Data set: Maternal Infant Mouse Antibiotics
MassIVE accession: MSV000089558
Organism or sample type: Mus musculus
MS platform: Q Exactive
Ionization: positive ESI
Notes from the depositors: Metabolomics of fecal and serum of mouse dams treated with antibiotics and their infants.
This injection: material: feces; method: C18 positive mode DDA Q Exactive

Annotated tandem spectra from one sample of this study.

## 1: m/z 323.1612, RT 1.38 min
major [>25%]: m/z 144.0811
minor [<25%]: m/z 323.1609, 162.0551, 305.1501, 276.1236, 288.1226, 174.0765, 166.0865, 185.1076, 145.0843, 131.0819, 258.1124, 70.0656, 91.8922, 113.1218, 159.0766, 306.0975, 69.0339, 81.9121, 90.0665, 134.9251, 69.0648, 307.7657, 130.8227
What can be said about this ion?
Ion C16H23N2O5+, likely [M+H]+ of C16H22N2O5; structure open. Estimated probability 0.97.

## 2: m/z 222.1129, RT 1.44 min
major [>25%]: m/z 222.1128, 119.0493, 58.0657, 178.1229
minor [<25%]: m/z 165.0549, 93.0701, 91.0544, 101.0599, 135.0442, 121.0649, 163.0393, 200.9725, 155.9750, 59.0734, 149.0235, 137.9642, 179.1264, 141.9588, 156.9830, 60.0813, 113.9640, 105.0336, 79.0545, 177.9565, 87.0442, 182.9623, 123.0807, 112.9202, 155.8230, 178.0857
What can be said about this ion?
Main product ions: 178.1229 C11H16NO+, 165.0549 C9H9O3+, 119.0493 C8H7O+, 93.0701 C7H9+, 91.0544 C7H7+, 58.0657 C3H8N+. The ion is C12H16NO3+. Estimated probability 1.00.

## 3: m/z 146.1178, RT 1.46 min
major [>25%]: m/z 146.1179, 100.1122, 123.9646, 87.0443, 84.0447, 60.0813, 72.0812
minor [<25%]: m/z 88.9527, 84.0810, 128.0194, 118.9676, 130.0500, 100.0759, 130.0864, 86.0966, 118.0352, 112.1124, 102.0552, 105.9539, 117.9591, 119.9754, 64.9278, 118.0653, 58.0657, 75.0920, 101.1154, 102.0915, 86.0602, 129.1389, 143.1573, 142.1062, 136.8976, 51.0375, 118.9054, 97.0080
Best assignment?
Fragment formulas: 100.1122 C6H14N+, 87.0443 C4H7O2+, 84.0447 C4H6NO+. The ion is C7H16NO2+. Class: Carboxylic acids and derivatives. Estimated probability 1.00.

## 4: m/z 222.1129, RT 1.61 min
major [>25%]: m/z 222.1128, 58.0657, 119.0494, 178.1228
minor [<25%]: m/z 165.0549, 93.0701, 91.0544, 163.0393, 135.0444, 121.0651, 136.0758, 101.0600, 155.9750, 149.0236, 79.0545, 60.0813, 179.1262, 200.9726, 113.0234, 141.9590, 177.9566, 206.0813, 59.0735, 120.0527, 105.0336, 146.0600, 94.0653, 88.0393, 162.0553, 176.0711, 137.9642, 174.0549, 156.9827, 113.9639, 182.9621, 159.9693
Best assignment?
Peaks explained: 178.1228 C11H16NO+, 165.0549 C9H9O3+, 119.0494 C8H7O+, 58.0657 C3H8N+. The ion is C12H16NO3+. Estimated probability 1.00.

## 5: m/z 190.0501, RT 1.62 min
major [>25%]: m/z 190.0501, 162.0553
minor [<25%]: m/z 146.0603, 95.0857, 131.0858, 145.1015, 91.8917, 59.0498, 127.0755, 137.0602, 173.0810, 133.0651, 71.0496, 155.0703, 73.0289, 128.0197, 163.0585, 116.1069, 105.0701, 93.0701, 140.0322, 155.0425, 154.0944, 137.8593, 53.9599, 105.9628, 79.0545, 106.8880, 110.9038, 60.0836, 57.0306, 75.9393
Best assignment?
Ion C10H8NO3+, likely [M+H]+ of C10H7NO3; structure open. Estimated probability 0.91.
Candidates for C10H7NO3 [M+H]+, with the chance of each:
Kynurenic acid, O=C(O)c1cc(=O)c2ccccc2[nH]1 (0.26)
8-hydroxy-2-quinolinecarboxylic acid, O=C(O)c1ccc2cccc(O)c2n1 (0.05)
7,9-dihydro-[1,4]dioxino[2,3-e]indol-8-one, O=C1Cc2c(ccc3c2OC=CO3)N1 (0.04)
something else (0.65)
